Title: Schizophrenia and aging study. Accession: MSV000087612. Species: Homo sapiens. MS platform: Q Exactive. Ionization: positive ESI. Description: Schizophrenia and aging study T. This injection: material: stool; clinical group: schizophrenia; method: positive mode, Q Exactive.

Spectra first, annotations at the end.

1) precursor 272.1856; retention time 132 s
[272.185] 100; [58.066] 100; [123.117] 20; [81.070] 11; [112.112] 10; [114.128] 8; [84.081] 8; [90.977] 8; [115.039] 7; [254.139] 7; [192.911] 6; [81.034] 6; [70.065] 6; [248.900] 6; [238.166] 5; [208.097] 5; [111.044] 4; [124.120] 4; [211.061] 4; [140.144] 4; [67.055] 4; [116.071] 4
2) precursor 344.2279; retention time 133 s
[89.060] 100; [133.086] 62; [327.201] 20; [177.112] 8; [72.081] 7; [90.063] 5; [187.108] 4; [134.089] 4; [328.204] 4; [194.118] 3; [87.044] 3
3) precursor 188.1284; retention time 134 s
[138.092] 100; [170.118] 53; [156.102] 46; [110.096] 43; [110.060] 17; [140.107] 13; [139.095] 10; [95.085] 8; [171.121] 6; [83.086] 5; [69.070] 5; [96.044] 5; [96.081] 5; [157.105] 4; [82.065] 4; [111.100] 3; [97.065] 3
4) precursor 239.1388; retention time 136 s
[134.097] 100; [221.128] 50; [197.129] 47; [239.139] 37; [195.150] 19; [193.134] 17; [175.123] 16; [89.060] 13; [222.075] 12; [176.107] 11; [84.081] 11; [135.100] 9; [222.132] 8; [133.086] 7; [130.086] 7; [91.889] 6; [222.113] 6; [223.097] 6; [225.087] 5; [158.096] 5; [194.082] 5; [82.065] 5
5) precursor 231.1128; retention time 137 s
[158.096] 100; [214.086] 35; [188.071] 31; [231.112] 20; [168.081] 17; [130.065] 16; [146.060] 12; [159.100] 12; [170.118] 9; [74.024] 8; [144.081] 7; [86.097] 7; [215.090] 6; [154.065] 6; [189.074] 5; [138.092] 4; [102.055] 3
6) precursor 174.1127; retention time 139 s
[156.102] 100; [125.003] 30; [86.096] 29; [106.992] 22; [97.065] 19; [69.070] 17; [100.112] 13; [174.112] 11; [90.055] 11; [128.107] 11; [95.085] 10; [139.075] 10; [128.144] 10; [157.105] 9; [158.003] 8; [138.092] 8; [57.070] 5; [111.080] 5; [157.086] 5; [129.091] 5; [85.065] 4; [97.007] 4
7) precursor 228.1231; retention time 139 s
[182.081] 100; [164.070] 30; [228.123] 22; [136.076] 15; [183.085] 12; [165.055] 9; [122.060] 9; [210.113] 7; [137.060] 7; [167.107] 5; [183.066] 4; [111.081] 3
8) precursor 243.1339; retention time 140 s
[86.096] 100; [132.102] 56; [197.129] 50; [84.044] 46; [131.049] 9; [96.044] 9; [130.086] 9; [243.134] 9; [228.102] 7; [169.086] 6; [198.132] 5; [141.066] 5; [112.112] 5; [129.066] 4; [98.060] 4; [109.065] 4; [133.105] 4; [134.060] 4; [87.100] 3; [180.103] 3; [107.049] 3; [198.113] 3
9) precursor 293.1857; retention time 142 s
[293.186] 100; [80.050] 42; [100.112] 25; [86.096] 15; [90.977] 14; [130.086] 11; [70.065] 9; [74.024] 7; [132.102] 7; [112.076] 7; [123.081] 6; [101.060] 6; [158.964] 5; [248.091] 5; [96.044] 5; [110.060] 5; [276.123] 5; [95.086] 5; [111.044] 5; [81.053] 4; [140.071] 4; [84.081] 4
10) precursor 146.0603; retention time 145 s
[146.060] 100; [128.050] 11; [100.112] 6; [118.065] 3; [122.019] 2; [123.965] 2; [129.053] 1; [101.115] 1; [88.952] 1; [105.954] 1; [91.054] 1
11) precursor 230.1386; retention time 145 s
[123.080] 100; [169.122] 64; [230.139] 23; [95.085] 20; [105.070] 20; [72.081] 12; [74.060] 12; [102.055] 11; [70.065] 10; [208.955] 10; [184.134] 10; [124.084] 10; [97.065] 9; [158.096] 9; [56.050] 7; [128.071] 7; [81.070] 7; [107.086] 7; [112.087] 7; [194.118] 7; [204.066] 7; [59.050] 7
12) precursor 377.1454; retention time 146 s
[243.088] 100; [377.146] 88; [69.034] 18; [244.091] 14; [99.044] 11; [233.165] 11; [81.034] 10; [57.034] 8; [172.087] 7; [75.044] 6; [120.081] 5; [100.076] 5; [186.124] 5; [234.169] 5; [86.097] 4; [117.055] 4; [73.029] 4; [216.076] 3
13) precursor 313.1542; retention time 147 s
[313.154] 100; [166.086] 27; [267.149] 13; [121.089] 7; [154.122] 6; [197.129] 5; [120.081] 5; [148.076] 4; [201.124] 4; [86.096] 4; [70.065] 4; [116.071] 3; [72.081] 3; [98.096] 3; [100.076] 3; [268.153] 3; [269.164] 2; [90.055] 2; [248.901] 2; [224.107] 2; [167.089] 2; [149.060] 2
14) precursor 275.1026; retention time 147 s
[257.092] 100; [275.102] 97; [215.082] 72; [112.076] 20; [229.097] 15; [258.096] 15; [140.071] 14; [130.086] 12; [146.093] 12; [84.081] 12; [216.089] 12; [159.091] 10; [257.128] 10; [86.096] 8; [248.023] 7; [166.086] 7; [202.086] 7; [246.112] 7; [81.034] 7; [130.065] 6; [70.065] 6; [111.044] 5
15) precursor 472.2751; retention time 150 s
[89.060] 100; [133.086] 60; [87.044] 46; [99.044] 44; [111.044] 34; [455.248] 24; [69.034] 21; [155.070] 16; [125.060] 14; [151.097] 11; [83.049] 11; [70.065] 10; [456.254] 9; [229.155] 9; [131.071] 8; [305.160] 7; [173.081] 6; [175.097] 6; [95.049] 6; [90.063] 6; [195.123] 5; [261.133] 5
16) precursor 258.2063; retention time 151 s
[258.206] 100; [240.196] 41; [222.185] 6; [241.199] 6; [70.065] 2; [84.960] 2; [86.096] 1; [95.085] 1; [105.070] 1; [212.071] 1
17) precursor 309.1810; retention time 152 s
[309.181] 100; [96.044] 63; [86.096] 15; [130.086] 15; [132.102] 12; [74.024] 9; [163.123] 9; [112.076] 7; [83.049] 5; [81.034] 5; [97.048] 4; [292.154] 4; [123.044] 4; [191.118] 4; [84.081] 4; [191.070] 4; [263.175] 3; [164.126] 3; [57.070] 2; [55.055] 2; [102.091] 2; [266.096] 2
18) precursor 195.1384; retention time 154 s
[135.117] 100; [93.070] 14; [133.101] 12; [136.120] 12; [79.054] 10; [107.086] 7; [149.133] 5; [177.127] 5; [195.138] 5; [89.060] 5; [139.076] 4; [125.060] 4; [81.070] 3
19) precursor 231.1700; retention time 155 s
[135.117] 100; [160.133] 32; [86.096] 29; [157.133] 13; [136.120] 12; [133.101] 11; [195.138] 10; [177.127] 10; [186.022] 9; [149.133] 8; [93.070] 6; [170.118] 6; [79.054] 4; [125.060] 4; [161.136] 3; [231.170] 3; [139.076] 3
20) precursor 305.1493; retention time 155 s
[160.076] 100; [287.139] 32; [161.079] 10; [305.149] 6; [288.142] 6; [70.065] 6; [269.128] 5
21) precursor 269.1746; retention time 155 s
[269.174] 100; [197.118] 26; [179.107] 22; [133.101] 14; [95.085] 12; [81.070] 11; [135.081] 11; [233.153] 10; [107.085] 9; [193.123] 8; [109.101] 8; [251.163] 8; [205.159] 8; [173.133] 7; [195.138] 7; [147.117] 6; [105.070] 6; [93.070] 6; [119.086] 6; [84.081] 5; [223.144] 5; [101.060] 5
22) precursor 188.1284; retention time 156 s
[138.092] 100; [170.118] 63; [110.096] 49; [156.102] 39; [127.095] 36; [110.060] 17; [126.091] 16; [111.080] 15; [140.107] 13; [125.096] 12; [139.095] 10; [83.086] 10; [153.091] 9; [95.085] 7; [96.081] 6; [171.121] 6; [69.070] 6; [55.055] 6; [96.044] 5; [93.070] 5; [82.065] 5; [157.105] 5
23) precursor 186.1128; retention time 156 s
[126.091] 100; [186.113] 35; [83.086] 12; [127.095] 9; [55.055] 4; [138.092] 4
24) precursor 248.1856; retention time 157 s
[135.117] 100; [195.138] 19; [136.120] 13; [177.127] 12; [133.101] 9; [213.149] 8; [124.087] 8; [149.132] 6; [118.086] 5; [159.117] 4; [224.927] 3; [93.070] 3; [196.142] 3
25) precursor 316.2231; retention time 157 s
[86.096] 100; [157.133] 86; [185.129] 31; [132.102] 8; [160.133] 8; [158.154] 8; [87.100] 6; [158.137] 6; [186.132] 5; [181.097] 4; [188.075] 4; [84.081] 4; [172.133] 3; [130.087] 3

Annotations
1 (272.1856): C14H26NO4+; most likely C14H25NO4 as [M+H]+. No structure assigned. Likely class: Fatty Acyls.
Peaks: 272.185 precursor | 123.117 C9H15+ | 115.039 C5H7O3+ | 114.128 C7H16N+ | 112.112 C7H14N+ | 111.044 C6H7O2+ | 84.081 C5H10N+ | 81.070 C6H9+ | 81.034 C5H5O+ | 70.065 C4H8N+ | 58.066 C3H8N+
Structure candidates for C14H25NO4 [M+H]+, most likely first: COC(=O)CCC(=O)OC1CC(C)(C)NC(C)(C)C1: 0.25 | CC1(C)CC(OC(=O)CCCC(=O)O)CC(C)(C)N1: 0.23 | CC(CC(=O)OC1CC(C)(C)NC(C)(C)C1)C(=O)O: 0.04 | something else: 0.48
2 (344.2279): heptaethylene glycol, OCCOCCOCCOCCOCCOCCOCCO; C14H30O8, [M+NH4]+. No standard was run. Likely class: Organooxygen compounds.
Peaks: 327.201 C14H31O8+ | 177.112 C8H17O4+ from *CCOCCOCCOCCO | 133.086 C6H13O3+ from *CCOCCOCCO | 89.060 C4H9O2+ from *CCOCCO
Structure candidates for C14H30O8 [M+NH4]+, most likely first: heptaethylene glycol, OCCOCCOCCOCCOCCOCCOCCO: 0.95 | something else: 0.05
3 (188.1284): C9H18NO3+; most likely C9H17NO3 as [M+H]+. No structure assigned.
Peaks: 170.118 C9H16NO2+ | 156.102 C8H14NO2+ | 140.107 C8H14NO+ | 138.092 C8H12NO+ | 110.096 C7H12N+ | 110.060 C6H8NO+ | 96.081 C6H10N+ | 96.044 C5H6NO+ | 95.085 C7H11+ | 83.086 C6H11+ | 69.070 C5H9+
4 (239.1388): C12H19N2O3+; most likely C12H18N2O3 as [M+H]+. No structure assigned. Likely class: Carboxylic acids and derivatives.
Peaks: 239.139 precursor | 222.113 C12H16NO3+ | 221.128 C12H17N2O2+ | 197.129 C10H17N2O2+ | 195.150 C11H19N2O+ | 194.082 C10H12NO3+ | 193.134 C11H17N2O+ | 176.107 C11H14NO+ | 175.123 C11H15N2+ | 158.096 C11H12N+ | 134.097 C9H12N+ | 130.086 C6H12NO2+ | 84.081 C5H10N+ | 82.065 C5H8N+
Structure candidates for C12H18N2O3 [M+H]+, most likely first: CC(=O)NC(CCCCn1cccc1)C(=O)O (in silico): 0.13 | CC(=O)c1cccn1CCCCC(N)C(=O)O (in silico): 0.06 | something else: 0.81
5 (231.1128): Level 2: Tetrahydroharman-3-carboxylic acid | C13H14N2O2 | [M+H]+ | CC1NC(C(=O)O)Cc2c1[nH]c1ccccc21.
Peaks: 231.112 precursor | 214.086 C13H12NO2+ | 188.071 C11H10NO2+ | 168.081 C12H10N+ | 158.096 C11H12N+ | 154.065 C11H8N+ | 146.060 C9H8NO+ | 144.081 C10H10N+ | 130.065 C9H8N+ indolylmethyl (quinolinium) | 102.055 C4H8NO2+ | 74.024 C2H4NO2+
6 (174.1127): C8H16NO3+; most likely C8H15NO3 as [M+H]+. No structure assigned.
Peaks: 174.112 precursor | 157.086 C8H13O3+ | 156.102 C8H14NO2+ | 139.075 C8H11O2+ | 138.092 C8H12NO+ | 129.091 C7H13O2+ | 128.107 C7H14NO+ | 111.080 C7H11O+ | 100.112 C6H14N+ | 97.065 C6H9O+ | 95.085 C7H11+ | 90.055 C3H8NO2+ | 86.096 C5H12N+ | 85.065 C5H9O+ | 69.070 C5H9+ | 57.070 C4H9+
Structure candidates for C8H15NO3 [M+H]+, most likely first: N-acetyl-l-leucine, CC(=O)NC(CC(C)C)C(=O)O: 0.08 | acetyl (2S,3S)-2-amino-3-methylpentanoate, CCC(C)C(N)C(=O)OC(C)=O: 0.04 | N-Acetyl-allo-isoleucine, CCC(C)C(NC(C)=O)C(=O)O: 0.04 | N-acetyl-d-norleucine, CCCCC(NC(C)=O)C(=O)O: 0.03 | something else: 0.81
7 (228.1231): Composition C11H18NO4+; not identified further.
Peaks: 228.123 precursor | 210.113 C11H16NO3+ | 182.081 C9H12NO3+ | 167.107 C10H15O2+ | 165.055 C9H9O3+ | 164.070 C9H10NO2+ | 137.060 C8H9O2+ | 136.076 C8H10NO+ | 122.060 C7H8NO+
8 (243.1339): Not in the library, but it fragments like Pyroglutamylvaline (CC(C)C(NC(=O)C1CCC(=O)N1)C(=O)O) offset by +14.0157 = +CH2. (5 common, 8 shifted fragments) Ion C11H19N2O4+, neutral C11H18N2O4. Probably one more CH2 (methylated form or homolog); the site is not known. The link is tentative.
Peaks: 243.134 precursor | 197.129 C10H17N2O2+ | 132.102 C6H14NO2+ | 130.086 C6H12NO2+ | 129.066 C5H9N2O2+ | 98.060 C5H8NO+ | 86.096 C5H12N+ | 84.044 C4H6NO+
9 (293.1857): Composition C16H25N2O3+; not identified further. Likely class: Carboxylic acids and derivatives.
Peaks: 293.186 precursor | 140.071 C7H10NO2+ | 132.102 C6H14NO2+ | 130.086 C6H12NO2+ | 123.081 C8H11O+ | 112.076 C6H10NO+ | 111.044 C6H7O2+ | 110.060 C6H8NO+ | 101.060 C5H9O2+ | 100.112 C6H14N+ | 96.044 C5H6NO+ | 95.086 C7H11+ | 86.096 C5H12N+ | 84.081 C5H10N+ | 80.050 C5H6N+ | 74.024 C2H4NO2+ | 70.065 C4H8N+
Structure candidates for C16H25N2O3 [M]+, most likely first: CC(C)CC(NC(=O)CCCC[n+]1ccccc1)C(=O)O: 0.20 | something else: 0.80
10 (146.0603): Composition C9H8NO+; not identified further.
Peaks: 146.060 precursor | 128.050 C9H6N+ | 118.065 C8H8N+ | 91.054 C7H7+
11 (230.1386): C11H20NO4+; most likely C11H19NO4 as [M+H]+. No structure assigned.
Peaks: 230.139 precursor | 194.118 C11H16NO2+ | 184.134 C10H18NO2+ | 169.122 C10H17O2+ | 158.096 C11H12N+ | 128.071 C6H10NO2+ | 123.080 C8H11O+ | 107.086 C8H11+ | 105.070 C8H9+ | 102.055 C4H8NO2+ | 97.065 C6H9O+ | 95.085 C7H11+ | 81.070 C6H9+ | 74.060 C3H8NO+ | 72.081 C4H10N+ | 70.065 C4H8N+ | 59.050 C3H7O+ | 56.050 C3H6N+
12 (377.1454): C17H20N4O6, [M+H]+: Riboflavin or an isomer (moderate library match). Cc1cc2nc3c(=O)[nH]c(=O)nc-3n(CC(O)C(O)C(O)CO)c2cc1C. Belongs to Organoheterocyclic compounds > Pteridines and derivatives.
Peaks: 377.146 precursor | 243.088 C12H11N4O2+ | 216.076 C11H10N3O2+ | 172.087 C10H10N3+ | 117.055 C5H9O3+ | 99.044 C5H7O2+ | 81.034 C5H5O+ | 75.044 C3H7O2+ | 73.029 C3H5O2+ | 69.034 C4H5O+ | 57.034 C3H5O+
13 (313.1542): C18H21N2O3+; most likely C18H20N2O3 as [M+H]+. No structure assigned. Likely class: Carboxylic acids and derivatives.
Peaks: 313.154 precursor | 269.164 C17H21N2O+ | 267.149 C17H19N2O+ | 224.107 C15H14NO+ | 197.129 C10H17N2O2+ | 166.086 C9H12NO2+ | 154.122 C9H16NO+ | 149.060 C9H9O2+ | 148.076 C9H10NO+ | 121.089 C8H11N+• | 120.081 C8H10N+ | 116.071 C5H10NO2+ | 100.076 C5H10NO+ | 98.096 C6H12N+ | 90.055 C3H8NO2+ | 86.096 C5H12N+ | 72.081 C4H10N+ | 70.065 C4H8N+
Structure candidates for C18H20N2O3 [M+H]+, most likely first: Phe-Phe, NC(Cc1ccccc1)C(=O)NC(Cc1ccccc1)C(=O)O: 0.22 | something else: 0.78
14 (275.1026): C14H15N2O4+; most likely C14H14N2O4 as [M+H]+. No structure assigned.
Peaks: 275.102 precursor | 257.092 C14H13N2O3+ | 229.097 C13H13N2O2+ | 216.089 C12H12N2O2+• | 215.082 C12H11N2O2+ | 202.086 C12H12NO2+ | 166.086 C9H12NO2+ | 159.091 C10H11N2+ | 140.071 C7H10NO2+ | 130.065 C9H8N+ | 112.076 C6H10NO+ | 111.044 C6H7O2+ | 84.081 C5H10N+ | 81.034 C5H5O+ | 70.065 C4H8N+
Structure candidates for C14H14N2O4 [M+H]+, most likely first: O=C(O)CC1NC(C(=O)O)Cc2c1[nH]c1ccccc21 (in silico): 0.10 | CC1(C(=O)O)NC(C(=O)O)Cc2c1[nH]c1ccccc21: 0.08 | something else: 0.82
15 (472.2751): Composition C20H42NO11+; not identified further.
Peaks: 455.248 C20H39O11+ | 195.123 C8H19O5+ | 175.097 C8H15O4+ | 173.081 C8H13O4+ | 155.070 C8H11O3+ | 151.097 C6H15O4+ | 133.086 C6H13O3+ | 131.071 C6H11O3+ | 125.060 C7H9O2+ | 111.044 C6H7O2+ | 99.044 C5H7O2+ | 95.049 C6H7O+ | 89.060 C4H9O2+ | 87.044 C4H7O2+ | 83.049 C5H7O+ | 69.034 C4H5O+
16 (258.2063): C14H28NO3+; most likely C14H27NO3 as [M+H]+. No structure assigned.
Peaks: 258.206 precursor | 240.196 C14H26NO2+ | 222.185 C14H24NO+ | 70.065 C4H8N+
Structure candidates for C14H27NO3 [M+H]+, most likely first: CC1NC(CCCCCCCC(=O)O)CCC1O: 0.21 | something else: 0.79
17 (309.1810): Ion formula probably C16H25N2O4+.
Peaks: 309.181 precursor | 292.154 C16H22NO4+ | 263.175 C15H23N2O2+ | 191.118 C11H15N2O+ | 191.070 C11H11O3+ | 163.123 C10H15N2+ | 132.102 C6H14NO2+ | 130.086 C6H12NO2+ | 123.044 C7H7O2+ | 112.076 C6H10NO+ | 96.044 C5H6NO+ | 86.096 C5H12N+ | 84.081 C5H10N+ | 83.049 C5H7O+ | 81.034 C5H5O+ | 74.024 C2H4NO2+
18 (195.1384): Composition C12H19O2+; not identified further.
Peaks: 195.138 precursor | 177.127 C12H17O+ | 149.133 C11H17+ | 139.076 C8H11O2+ | 135.117 C10H15+ | 133.101 C10H13+ | 125.060 C7H9O2+ | 107.086 C8H11+ | 93.070 C7H9+ | 79.054 C6H7+
19 (231.1700): C11H23N2O3+; most likely C11H22N2O3 as [M+H]+. No structure assigned. Likely class: Carboxylic acids and derivatives.
Peaks: 231.170 precursor | 170.118 C9H16NO2+ | 160.133 C8H18NO2+ | 157.133 C8H17N2O+ | 135.117 C10H15+ | 133.101 C10H13+ | 93.070 C7H9+ | 86.096 C5H12N+
20 (305.1493): Composition C16H21N2O4+; not identified further.
Peaks: 305.149 precursor | 287.139 C16H19N2O3+ | 269.128 C16H17N2O2+ | 160.076 C10H10NO+ | 70.065 C4H8N+
21 (269.1746): The ion is best explained as C15H25O4+.
Peaks: 269.174 precursor | 251.163 C15H23O3+ | 233.153 C15H21O2+ | 205.159 C14H21O+ | 197.118 C11H17O3+ | 195.138 C12H19O2+ | 193.123 C12H17O2+ | 179.107 C11H15O2+ | 173.133 C13H17+ | 147.117 C11H15+ | 135.081 C9H11O+ | 133.101 C10H13+ | 119.086 C9H11+ | 109.101 C8H13+ | 107.085 C8H11+ | 105.070 C8H9+ | 101.060 C5H9O2+ | 95.085 C7H11+ | 93.070 C7H9+ | 81.070 C6H9+
22 (188.1284): C9H18NO3+; most likely C9H17NO3 as [M+H]+. No structure assigned.
Peaks: 170.118 C9H16NO2+ | 156.102 C8H14NO2+ | 153.091 C9H13O2+ | 140.107 C8H14NO+ | 138.092 C8H12NO+ | 126.091 C7H12NO+ | 125.096 C8H13O+ | 111.080 C7H11O+ | 110.096 C7H12N+ | 110.060 C6H8NO+ | 96.081 C6H10N+ | 96.044 C5H6NO+ | 95.085 C7H11+ | 93.070 C7H9+ | 83.086 C6H11+ | 82.065 C5H8N+ | 69.070 C5H9+ | 55.055 C4H7+
23 (186.1128): Composition C9H16NO3+; not identified further.
Peaks: 186.113 precursor | 126.091 C7H12NO+ | 83.086 C6H11+ | 55.055 C4H7+
24 (248.1856): C12H26NO4+; most likely C12H22O4 as [M+NH4]+. No structure assigned.
Peaks: 213.149 C12H21O3+ | 195.138 C12H19O2+ | 177.127 C12H17O+ | 149.132 C11H17+ | 135.117 C10H15+ | 133.101 C10H13+
25 (316.2231): C15H30N3O4+; most likely C15H29N3O4 as [M+H]+. No structure assigned.
Peaks: 185.129 C9H17N2O2+ | 160.133 C8H18NO2+ | 158.154 C9H20NO+ | 157.133 C8H17N2O+ | 132.102 C6H14NO2+ | 86.096 C5H12N+
Structure candidates for C15H29N3O4 [M+H]+, most likely first: Ala-Ile-Ile, CCC(C)C(NC(=O)C(NC(=O)C(C)N)C(C)CC)C(=O)O: 0.08 | Ala-Ile-Leu, CCC(C)C(NC(=O)C(C)N)C(=O)NC(CC(C)C)C(=O)O: 0.06 | Ala-Leu-Ile, CCC(C)C(NC(=O)C(CC(C)C)NC(=O)C(C)N)C(=O)O: 0.05 | Ala-Leu-Leu, CC(C)CC(NC(=O)C(CC(C)C)NC(=O)C(C)N)C(=O)O: 0.03 | something else: 0.78
